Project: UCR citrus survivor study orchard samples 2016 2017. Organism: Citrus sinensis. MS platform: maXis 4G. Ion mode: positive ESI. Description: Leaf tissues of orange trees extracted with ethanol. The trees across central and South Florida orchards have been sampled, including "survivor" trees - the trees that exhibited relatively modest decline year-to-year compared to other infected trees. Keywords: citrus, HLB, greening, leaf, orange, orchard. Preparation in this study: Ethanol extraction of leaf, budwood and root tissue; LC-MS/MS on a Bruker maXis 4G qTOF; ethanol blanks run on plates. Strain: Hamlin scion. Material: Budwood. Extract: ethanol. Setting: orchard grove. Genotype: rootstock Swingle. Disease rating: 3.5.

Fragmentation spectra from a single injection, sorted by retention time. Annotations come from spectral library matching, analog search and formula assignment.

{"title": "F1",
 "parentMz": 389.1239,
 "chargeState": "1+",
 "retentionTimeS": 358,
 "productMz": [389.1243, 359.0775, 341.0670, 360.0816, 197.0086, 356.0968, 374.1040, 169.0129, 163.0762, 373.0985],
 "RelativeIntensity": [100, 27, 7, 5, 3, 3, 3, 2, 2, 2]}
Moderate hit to 5-Demethylnobiletin, COc1ccc(-c2cc(=O)c3c(O)c(OC)c(OC)c(OC)c3o2)cc1OC; C20H20O8 as [M+H]+. The formula is firmer than the structure.
Peak formulas, by exact mass: 389.1243 precursor | 359.0775 C18H15O8+ (C2H6 lost) | 341.0670 C18H13O7+ (C2H8O lost) | 197.0086 C8H5O6+ | 169.0129 C7H5O5+ | 163.0762 C10H11O2+

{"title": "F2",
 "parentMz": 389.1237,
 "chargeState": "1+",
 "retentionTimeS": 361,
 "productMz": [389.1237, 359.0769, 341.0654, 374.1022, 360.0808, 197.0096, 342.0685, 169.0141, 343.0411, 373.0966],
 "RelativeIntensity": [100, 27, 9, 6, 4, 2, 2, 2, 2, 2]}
[M+H]+ of 5-Demethylnobiletin (C20H20O8); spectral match. COc1ccc(-c2cc(=O)c3c(O)c(OC)c(OC)c(OC)c3o2)cc1OC Regioisomers cannot be ruled out by MS2.
Peak formulas, by exact mass: 389.1237 precursor | 359.0769 C18H15O8+ (C2H6 lost) | 341.0654 C18H13O7+ (C2H8O lost) | 197.0096 C8H5O6+ | 169.0141 C7H5O5+

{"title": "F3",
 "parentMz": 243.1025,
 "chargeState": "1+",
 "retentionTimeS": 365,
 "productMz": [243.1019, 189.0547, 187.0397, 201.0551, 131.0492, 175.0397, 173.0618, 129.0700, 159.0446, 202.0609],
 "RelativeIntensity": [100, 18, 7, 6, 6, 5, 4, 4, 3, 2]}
Composition C15H15O3+; not identified further. Likely class: Coumarins and derivatives. Estimated probability 1.00.
Peak formulas, by exact mass: 243.1019 precursor | 201.0551 C12H9O3+ (C3H6 lost) | 189.0547 C11H9O3+ (C4H6 lost) | 187.0397 C11H7O3+ (C4H8 lost) | 175.0397 C10H7O3+ (C5H8 lost) | 159.0446 C10H7O2+ (C5H8O lost) | 131.0492 C9H7O+ | 129.0700 C10H9+

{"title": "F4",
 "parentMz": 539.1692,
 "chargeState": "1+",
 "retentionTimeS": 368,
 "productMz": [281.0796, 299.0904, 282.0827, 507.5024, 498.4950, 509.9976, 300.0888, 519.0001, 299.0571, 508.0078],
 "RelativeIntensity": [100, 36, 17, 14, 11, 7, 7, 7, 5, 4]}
Composition C30H28NaO8+; not identified further. Estimated probability 0.99.
Peak formulas, by exact mass: 299.0571 C16H11O6+

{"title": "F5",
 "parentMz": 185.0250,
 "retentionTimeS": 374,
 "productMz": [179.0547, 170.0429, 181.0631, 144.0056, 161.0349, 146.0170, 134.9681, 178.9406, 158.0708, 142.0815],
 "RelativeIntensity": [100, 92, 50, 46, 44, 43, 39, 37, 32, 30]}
Unassigned.

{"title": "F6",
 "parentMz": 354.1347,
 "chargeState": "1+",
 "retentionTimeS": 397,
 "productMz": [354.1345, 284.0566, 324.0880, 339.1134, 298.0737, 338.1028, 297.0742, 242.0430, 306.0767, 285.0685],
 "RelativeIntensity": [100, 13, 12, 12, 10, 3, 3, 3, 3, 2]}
Composition C20H20NO5+; not identified further. Estimated probability 1.00.
Peak formulas, by exact mass: 354.1345 precursor | 338.1028 C19H16NO5+ (CH4 lost) | 324.0880 C18H14NO5+ (C2H6 lost) | 306.0767 C18H12NO4+ (C2H8O lost) | 298.0737 C16H12NO5+ (C4H8 lost) | 297.0742 C17H13O5+ (C3H7N lost) | 284.0566 C15H10NO5+ (C5H10 lost)

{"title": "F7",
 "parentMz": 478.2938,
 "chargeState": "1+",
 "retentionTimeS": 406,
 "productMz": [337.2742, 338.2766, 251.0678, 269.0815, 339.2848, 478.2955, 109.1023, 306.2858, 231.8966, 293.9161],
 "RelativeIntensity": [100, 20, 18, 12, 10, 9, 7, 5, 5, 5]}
lysophosphatidylethanolamine; LPE 18:2; C23H44NO7P; [M+H]+. The chain is known only by its carbons and double bonds.
Peak formulas, by exact mass: 478.2955 precursor | 337.2742 C21H37O3+ | 251.0678 C9H16O6P+ | 109.1023 C8H13+

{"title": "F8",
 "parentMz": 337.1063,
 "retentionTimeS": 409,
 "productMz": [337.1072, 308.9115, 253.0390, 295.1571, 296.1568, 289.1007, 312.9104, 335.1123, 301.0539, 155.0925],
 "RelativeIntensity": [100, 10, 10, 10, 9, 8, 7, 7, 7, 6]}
Unassigned.

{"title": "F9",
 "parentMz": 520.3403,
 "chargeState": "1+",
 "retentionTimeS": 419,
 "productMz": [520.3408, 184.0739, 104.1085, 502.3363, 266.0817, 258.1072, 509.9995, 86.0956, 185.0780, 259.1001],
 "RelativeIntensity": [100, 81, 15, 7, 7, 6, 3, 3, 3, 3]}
Lipid: LPC 18:2 (C26H50NO7P, [M+H]+).
Peak formulas, by exact mass: 520.3408 precursor | 184.0739 C5H15NO4P+ | 104.1085 C5H14NO+ | 86.0956 C5H12N+

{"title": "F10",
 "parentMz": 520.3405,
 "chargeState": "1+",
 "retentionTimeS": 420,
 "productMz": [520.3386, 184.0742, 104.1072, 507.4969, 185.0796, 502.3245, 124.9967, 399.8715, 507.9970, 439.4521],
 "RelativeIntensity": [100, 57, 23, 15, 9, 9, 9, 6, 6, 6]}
lysophosphatidylcholine; LPC 18:2; C26H50NO7P; [M+H]+. The chain is known only by its carbons and double bonds.
Peak formulas, by exact mass: 520.3386 precursor | 184.0742 C5H15NO4P+ | 104.1072 C5H14NO+

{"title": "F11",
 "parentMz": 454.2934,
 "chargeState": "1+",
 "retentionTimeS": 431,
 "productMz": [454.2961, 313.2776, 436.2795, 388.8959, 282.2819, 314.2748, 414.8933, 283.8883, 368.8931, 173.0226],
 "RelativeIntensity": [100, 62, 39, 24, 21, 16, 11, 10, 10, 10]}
Lipid: LPE 16:0 (C21H44NO7P, [M+H]+). The spectrum gives chain length, not branching or attachment site.
Peak formulas, by exact mass: 454.2961 precursor | 436.2795 C21H43NO6P+ (H2O lost) | 282.2819 C18H36NO+

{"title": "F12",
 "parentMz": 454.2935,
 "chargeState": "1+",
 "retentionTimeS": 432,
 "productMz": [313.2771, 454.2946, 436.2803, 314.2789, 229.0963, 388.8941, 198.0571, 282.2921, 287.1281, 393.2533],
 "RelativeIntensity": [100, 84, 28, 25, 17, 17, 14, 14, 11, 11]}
[M+H]+ of LPE 16:0, C21H44NO7P (rule-based lipid annotation).
Peak formulas, by exact mass: 454.2946 precursor | 436.2803 C21H43NO6P+ (H2O lost) | 287.1281 C10H24O7P+

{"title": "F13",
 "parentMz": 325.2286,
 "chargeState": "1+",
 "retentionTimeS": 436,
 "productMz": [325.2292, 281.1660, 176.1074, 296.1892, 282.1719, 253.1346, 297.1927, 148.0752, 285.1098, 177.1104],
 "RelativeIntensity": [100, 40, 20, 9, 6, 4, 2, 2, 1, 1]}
Composition C21H29N2O+; not identified further. Estimated probability 1.00.
Peak formulas, by exact mass: 325.2292 precursor | 281.1660 C18H21N2O+ (C3H8 lost) | 253.1346 C16H17N2O+ (C5H12 lost) | 176.1074 C11H14NO+ | 148.0752 C9H10NO+

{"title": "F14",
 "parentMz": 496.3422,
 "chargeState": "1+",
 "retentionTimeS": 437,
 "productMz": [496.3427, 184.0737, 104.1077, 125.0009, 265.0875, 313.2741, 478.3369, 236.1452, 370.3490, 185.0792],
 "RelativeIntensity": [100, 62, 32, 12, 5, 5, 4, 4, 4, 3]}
lysophosphatidylcholine; LPC 16:0; C24H50NO7P; [M+H]+.
Peak formulas, by exact mass: 496.3427 precursor | 313.2741 C19H37O3+ | 236.1452 C17H18N+ | 184.0737 C5H15NO4P+ | 125.0009 C2H6O4P+ | 104.1077 C5H14NO+

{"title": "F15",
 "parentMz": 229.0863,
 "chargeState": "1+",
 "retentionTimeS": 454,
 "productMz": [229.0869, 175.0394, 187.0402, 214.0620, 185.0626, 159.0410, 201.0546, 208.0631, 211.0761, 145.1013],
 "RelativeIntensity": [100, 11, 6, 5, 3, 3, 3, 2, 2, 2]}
Composition C14H13O3+; not identified further. Estimated probability 0.99.
Peak formulas, by exact mass: 229.0869 precursor | 211.0761 C14H11O2+ (H2O lost) | 201.0546 C12H9O3+ (C2H4 lost) | 187.0402 C11H7O3+ (C3H6 lost) | 175.0394 C10H7O3+ (C4H6 lost) | 145.1013 C11H13+ (C3O3 lost)

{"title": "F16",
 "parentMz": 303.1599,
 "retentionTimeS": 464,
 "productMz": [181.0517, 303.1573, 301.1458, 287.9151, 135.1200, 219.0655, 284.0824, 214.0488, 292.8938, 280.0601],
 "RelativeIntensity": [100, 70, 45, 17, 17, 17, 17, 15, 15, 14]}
Unknown.

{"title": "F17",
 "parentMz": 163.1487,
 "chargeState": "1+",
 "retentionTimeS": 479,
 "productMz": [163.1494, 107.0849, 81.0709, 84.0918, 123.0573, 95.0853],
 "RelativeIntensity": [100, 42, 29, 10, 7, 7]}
Composition C12H19+; not identified further. Estimated probability 1.00.
Peak formulas, by exact mass: 163.1494 precursor | 107.0849 C8H11+ (C4H8 lost) | 95.0853 C7H11+ (C5H8 lost) | 81.0709 C6H9+ (C6H10 lost)

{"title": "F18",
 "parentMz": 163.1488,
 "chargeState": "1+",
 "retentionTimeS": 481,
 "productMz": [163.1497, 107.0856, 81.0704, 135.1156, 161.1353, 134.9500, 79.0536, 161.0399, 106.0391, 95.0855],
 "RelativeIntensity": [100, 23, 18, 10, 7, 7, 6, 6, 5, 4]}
Composition C12H19+; not identified further. Estimated probability 1.00.
Peak formulas, by exact mass: 163.1497 precursor | 135.1156 C10H15+ (C2H4 lost) | 107.0856 C8H11+ (C4H8 lost) | 95.0855 C7H11+ (C5H8 lost) | 81.0704 C6H9+ (C6H10 lost) | 79.0536 C6H7+ (C6H12 lost)

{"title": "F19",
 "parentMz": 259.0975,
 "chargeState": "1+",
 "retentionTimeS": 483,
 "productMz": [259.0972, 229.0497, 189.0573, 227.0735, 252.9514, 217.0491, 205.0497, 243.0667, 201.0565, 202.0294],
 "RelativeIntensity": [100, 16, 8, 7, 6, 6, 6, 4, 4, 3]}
Composition C15H15O4+; not identified further. Estimated probability 0.94.
Peak formulas, by exact mass: 259.0972 precursor | 243.0667 C14H11O4+ (CH4 lost) | 229.0497 C13H9O4+ (C2H6 lost) | 217.0491 C12H9O4+ (C3H6 lost) | 205.0497 C11H9O4+ (C4H6 lost) | 201.0565 C12H9O3+ (C3H6O lost)

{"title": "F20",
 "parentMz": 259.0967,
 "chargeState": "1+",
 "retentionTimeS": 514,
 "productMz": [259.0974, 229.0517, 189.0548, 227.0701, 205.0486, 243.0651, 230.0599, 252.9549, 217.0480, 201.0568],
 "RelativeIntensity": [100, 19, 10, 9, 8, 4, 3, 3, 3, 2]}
Composition C15H15O4+; not identified further. Estimated probability 1.00.
Peak formulas, by exact mass: 259.0974 precursor | 243.0651 C14H11O4+ (CH4 lost) | 229.0517 C13H9O4+ (C2H6 lost) | 227.0701 C14H11O3+ (CH4O lost) | 217.0480 C12H9O4+ (C3H6 lost) | 205.0486 C11H9O4+ (C4H6 lost) | 189.0548 C11H9O3+ (C4H6O lost)

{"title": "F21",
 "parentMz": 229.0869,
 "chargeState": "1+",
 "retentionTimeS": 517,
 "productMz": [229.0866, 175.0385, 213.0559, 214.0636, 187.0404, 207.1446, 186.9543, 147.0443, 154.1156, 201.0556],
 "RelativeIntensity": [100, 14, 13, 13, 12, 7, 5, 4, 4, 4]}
Likely formula C14H12O3 ([M+H]+, ion C14H13O3+). Estimated probability 0.91.
Peak formulas, by exact mass: 229.0866 precursor | 213.0559 C13H9O3+ (CH4 lost) | 201.0556 C12H9O3+ (C2H4 lost) | 187.0404 C11H7O3+ (C3H6 lost) | 175.0385 C10H7O3+ (C4H6 lost) | 147.0443 C9H7O2+ (C5H6O lost)
Chance of each structure for C14H12O3 [M+H]+: 18% Seselin, CC1(C)C=Cc2c(ccc3ccc(=O)oc23)O1 | 11% Xanthyletin, CC1(C)C=Cc2cc3ccc(=O)oc3cc2O1 | 71% none of these

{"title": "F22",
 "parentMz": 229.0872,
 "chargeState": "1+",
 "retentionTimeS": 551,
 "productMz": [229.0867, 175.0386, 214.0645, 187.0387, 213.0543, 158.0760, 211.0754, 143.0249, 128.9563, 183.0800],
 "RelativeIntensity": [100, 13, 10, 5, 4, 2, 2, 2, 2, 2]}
Composition C14H13O3+; not identified further. Estimated probability 0.95.
Peak formulas, by exact mass: 229.0867 precursor | 213.0543 C13H9O3+ (CH4 lost) | 211.0754 C14H11O2+ (H2O lost) | 187.0387 C11H7O3+ (C3H6 lost) | 183.0800 C13H11O+ (CH2O2 lost) | 175.0386 C10H7O3+ (C4H6 lost)
Chance of each structure: 24% Seselin, CC1(C)C=Cc2c(ccc3ccc(=O)oc23)O1 as [M+H]+ | 5% Marmesin, CC(C)(O)C1Cc2cc3ccc(=O)oc3cc2O1 as [M+H-H2O]+ | 3% 2,2-dimethylpyrano[2,3-b]chromen-5-one, CC1(C)C=Cc2c(oc3ccccc3c2=O)O1 as [M+H]+ | 68% none of these

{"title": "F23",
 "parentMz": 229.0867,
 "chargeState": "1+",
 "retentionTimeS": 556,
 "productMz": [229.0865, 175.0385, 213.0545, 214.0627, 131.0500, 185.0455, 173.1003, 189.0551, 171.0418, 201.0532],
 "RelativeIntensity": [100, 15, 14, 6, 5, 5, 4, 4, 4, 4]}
Composition C14H13O3+; not identified further. Estimated probability 0.98.
Peak formulas, by exact mass: 229.0865 precursor | 213.0545 C13H9O3+ (CH4 lost) | 201.0532 C12H9O3+ (C2H4 lost) | 189.0551 C11H9O3+ (C3H4 lost) | 175.0385 C10H7O3+ (C4H6 lost) | 131.0500 C9H7O+ (C5H6O2 lost)
Chance of each structure for C14H12O3 [M+H]+: 24% Seselin, CC1(C)C=Cc2c(ccc3ccc(=O)oc23)O1 | 12% 2-prop-1-en-2-yl-2,3-dihydrofuro[2,3-g]chromen-6-one, C=C(C)C1Cc2cc3oc(=O)ccc3cc2O1 | 3% angenomalin, C=C(C)C1Cc2c(ccc3ccc(=O)oc23)O1 | 61% none of these

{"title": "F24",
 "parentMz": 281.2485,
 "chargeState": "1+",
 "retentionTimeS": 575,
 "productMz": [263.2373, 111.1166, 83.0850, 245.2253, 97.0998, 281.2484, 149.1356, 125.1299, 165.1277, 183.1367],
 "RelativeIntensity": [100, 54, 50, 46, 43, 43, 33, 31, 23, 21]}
Composition C18H33O2+; not identified further. Estimated probability 0.99.
Peak formulas, by exact mass: 281.2484 precursor | 263.2373 C18H31O+ (H2O lost) | 245.2253 C18H29+ (2 H2O lost) | 183.1367 C11H19O2+ (C7H14 lost) | 165.1277 C11H17O+ | 111.1166 C8H15+ | 83.0850 C6H11+

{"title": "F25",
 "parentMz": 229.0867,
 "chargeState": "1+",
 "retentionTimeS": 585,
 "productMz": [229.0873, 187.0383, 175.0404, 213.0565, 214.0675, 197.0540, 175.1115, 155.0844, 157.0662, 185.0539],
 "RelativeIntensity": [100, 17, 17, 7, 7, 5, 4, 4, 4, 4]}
Composition C14H13O3+; not identified further. Estimated probability 0.97.
Peak formulas, by exact mass: 229.0873 precursor | 213.0565 C13H9O3+ (CH4 lost) | 187.0383 C11H7O3+ (C3H6 lost) | 175.0404 C10H7O3+ (C4H6 lost) | 157.0662 C11H9O+ (C3H4O2 lost) | 155.0844 C12H11+ (C2H2O3 lost)
Chance of each structure for C14H12O3 [M+H]+: 10% Seselin, CC1(C)C=Cc2c(ccc3ccc(=O)oc23)O1 | 4% 2,2-dimethylpyrano[2,3-b]chromen-5-one, CC1(C)C=Cc2c(oc3ccccc3c2=O)O1 | 86% none of these

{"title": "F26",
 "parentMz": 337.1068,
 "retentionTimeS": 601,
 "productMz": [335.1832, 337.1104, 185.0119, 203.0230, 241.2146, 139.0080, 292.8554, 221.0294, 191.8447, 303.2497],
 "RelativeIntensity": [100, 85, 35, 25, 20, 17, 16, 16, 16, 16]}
Not annotated.

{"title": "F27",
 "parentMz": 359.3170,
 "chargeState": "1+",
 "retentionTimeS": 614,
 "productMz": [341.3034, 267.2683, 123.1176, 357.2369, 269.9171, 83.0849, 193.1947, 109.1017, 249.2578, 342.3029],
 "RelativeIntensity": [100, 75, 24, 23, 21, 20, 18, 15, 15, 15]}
Composition C21H43O4+; not identified further. Estimated probability 0.98.
Peak formulas, by exact mass: 341.3034 C21H41O3+ (H2O lost) | 267.2683 C18H35O+ (C3H8O3 lost) | 249.2578 C18H33+ | 193.1947 C14H25+ | 123.1176 C9H15+ | 109.1017 C8H13+ | 83.0849 C6H11+

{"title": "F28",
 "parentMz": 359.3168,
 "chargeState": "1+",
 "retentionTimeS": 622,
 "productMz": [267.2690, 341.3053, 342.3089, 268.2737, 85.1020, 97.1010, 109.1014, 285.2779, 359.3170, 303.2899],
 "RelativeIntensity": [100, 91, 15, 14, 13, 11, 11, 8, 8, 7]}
Composition C21H43O4+; not identified further. Likely class: Glycerolipids. Estimated probability 1.00.
Peak formulas, by exact mass: 359.3170 precursor | 341.3053 C21H41O3+ (H2O lost) | 303.2899 C18H39O3+ (C3H4O lost) | 285.2779 C18H37O2+ (C3H6O2 lost) | 267.2690 C18H35O+ (C3H8O3 lost) | 109.1014 C8H13+ | 97.1010 C7H13+ | 85.1020 C6H13+

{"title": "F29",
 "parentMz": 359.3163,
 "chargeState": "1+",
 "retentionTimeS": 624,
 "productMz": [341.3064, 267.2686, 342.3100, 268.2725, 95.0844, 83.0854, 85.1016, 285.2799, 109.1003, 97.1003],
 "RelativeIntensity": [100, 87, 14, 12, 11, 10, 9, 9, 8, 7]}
Composition C21H43O4+; not identified further. Estimated probability 1.00.
Peak formulas, by exact mass: 341.3064 C21H41O3+ (H2O lost) | 285.2799 C18H37O2+ (C3H6O2 lost) | 267.2686 C18H35O+ (C3H8O3 lost) | 109.1003 C8H13+ | 97.1003 C7H13+ | 95.0844 C7H11+ | 85.1016 C6H13+ | 83.0854 C6H11+

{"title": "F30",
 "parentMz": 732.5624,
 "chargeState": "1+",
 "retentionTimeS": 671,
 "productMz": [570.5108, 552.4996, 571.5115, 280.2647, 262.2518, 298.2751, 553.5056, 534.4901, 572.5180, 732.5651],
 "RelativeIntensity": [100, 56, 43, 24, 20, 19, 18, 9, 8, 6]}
Likely formula C40H77NO10 ([M+H]+, ion C40H78NO10+). Estimated probability 0.97.
Peak formulas, by exact mass: 732.5651 precursor | 570.5108 C34H68NO5+ | 552.4996 C34H66NO4+ | 534.4901 C34H64NO3+ | 298.2751 C18H36NO2+ | 280.2647 C18H34NO+ | 262.2518 C18H32N+

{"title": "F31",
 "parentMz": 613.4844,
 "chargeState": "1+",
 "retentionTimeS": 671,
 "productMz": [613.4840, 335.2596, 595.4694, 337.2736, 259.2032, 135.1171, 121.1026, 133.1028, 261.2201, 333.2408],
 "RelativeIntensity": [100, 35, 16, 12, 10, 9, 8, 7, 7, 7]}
Likely formula C39H64O5 ([M+H]+, ion C39H65O5+). Estimated probability 0.92.
Peak formulas, by exact mass: 613.4840 precursor | 595.4694 C39H63O4+ (H2O lost) | 337.2736 C21H37O3+ | 335.2596 C21H35O3+ | 333.2408 C21H33O3+ | 261.2201 C18H29O+ | 135.1171 C10H15+ | 133.1028 C10H13+ | 121.1026 C9H13+

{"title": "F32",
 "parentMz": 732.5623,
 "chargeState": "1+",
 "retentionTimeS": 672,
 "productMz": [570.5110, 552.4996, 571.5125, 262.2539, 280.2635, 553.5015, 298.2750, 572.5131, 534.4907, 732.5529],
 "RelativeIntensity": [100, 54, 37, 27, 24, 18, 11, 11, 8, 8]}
Likely formula C40H77NO10 ([M+H]+, ion C40H78NO10+). Estimated probability 0.95.
Peak formulas, by exact mass: 570.5110 C34H68NO5+ | 552.4996 C34H66NO4+ | 534.4907 C34H64NO3+ | 298.2750 C18H36NO2+ | 280.2635 C18H34NO+ | 262.2539 C18H32N+

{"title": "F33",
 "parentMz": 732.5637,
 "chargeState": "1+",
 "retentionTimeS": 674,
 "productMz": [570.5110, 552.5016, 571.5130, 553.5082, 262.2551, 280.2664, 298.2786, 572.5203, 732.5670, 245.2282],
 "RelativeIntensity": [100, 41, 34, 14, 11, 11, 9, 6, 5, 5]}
Likely formula C40H77NO10 ([M+H]+, ion C40H78NO10+). Likely class: Sphingolipids. Estimated probability 0.98.
Peak formulas, by exact mass: 732.5670 precursor | 570.5110 C34H68NO5+ | 552.5016 C34H66NO4+ | 280.2664 C18H34NO+ | 262.2551 C18H32N+ | 245.2282 C18H29+

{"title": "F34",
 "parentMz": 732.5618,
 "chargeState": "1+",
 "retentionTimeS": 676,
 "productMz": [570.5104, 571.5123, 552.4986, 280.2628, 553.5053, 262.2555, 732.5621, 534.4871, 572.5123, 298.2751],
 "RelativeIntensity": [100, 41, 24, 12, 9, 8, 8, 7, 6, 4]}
Likely formula C40H77NO10 ([M+H]+, ion C40H78NO10+). Likely class: Sphingolipids. Estimated probability 0.99.
Peak formulas, by exact mass: 732.5621 precursor | 570.5104 C34H68NO5+ | 552.4986 C34H66NO4+ | 534.4871 C34H64NO3+ | 298.2751 C18H36NO2+ | 280.2628 C18H34NO+ | 262.2555 C18H32N+

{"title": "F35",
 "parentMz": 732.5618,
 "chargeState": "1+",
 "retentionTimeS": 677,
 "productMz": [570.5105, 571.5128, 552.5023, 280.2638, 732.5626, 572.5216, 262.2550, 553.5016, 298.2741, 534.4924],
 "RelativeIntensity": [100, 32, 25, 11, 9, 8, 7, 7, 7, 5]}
Likely formula C40H77NO10 ([M+H]+, ion C40H78NO10+). Estimated probability 0.96.
Peak formulas, by exact mass: 732.5626 precursor | 572.5216 C34H70NO5+ | 570.5105 C34H68NO5+ | 553.5016 C38H65O2+ | 552.5023 C34H66NO4+ | 534.4924 C34H64NO3+ | 298.2741 C18H36NO2+ | 280.2638 C18H34NO+ | 262.2550 C18H32N+

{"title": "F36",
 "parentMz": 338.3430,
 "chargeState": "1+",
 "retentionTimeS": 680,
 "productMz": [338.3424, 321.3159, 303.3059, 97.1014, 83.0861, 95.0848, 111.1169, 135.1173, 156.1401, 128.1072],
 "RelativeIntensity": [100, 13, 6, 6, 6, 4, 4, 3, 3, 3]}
Lipid FA 22:1 amide (C22H43NO, [M+H]+), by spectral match. The chain is known only by its carbons and double bonds.
Peak formulas, by exact mass: 338.3424 precursor | 321.3159 C22H41O+ (NH3 lost) | 303.3059 C22H39+ (H2O + NH3 lost) | 135.1173 C10H15+ | 128.1072 C7H14NO+ | 111.1169 C8H15+ | 97.1014 C7H13+ | 95.0848 C7H11+ | 83.0861 C6H11+

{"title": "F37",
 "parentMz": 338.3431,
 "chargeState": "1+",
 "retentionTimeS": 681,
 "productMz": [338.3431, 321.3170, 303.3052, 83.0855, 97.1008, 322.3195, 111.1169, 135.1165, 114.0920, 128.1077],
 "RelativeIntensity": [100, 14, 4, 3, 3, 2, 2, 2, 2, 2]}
[M+H]+ of FA 22:1 amide, C22H43NO; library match, given at the level the spectrum supports. Double-bond position and branching are not determined.
Peak formulas, by exact mass: 338.3431 precursor | 321.3170 C22H41O+ (NH3 lost) | 303.3052 C22H39+ (H2O + NH3 lost) | 135.1165 C10H15+ | 128.1077 C7H14NO+ | 114.0920 C6H12NO+ | 111.1169 C8H15+ | 97.1008 C7H13+ | 83.0855 C6H11+

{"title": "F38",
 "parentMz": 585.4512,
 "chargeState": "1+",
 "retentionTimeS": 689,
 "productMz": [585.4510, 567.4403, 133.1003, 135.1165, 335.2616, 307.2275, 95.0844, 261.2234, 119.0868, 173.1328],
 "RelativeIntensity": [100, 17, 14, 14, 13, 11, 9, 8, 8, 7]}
Composition C37H61O5+; not identified further. Estimated probability 0.91.
Peak formulas, by exact mass: 585.4510 precursor | 567.4403 C37H59O4+ (H2O lost) | 335.2616 C21H35O3+ | 307.2275 C19H31O3+ | 261.2234 C18H29O+ | 173.1328 C13H17+ | 135.1165 C10H15+ | 133.1003 C10H13+ | 119.0868 C9H11+ | 95.0844 C7H11+
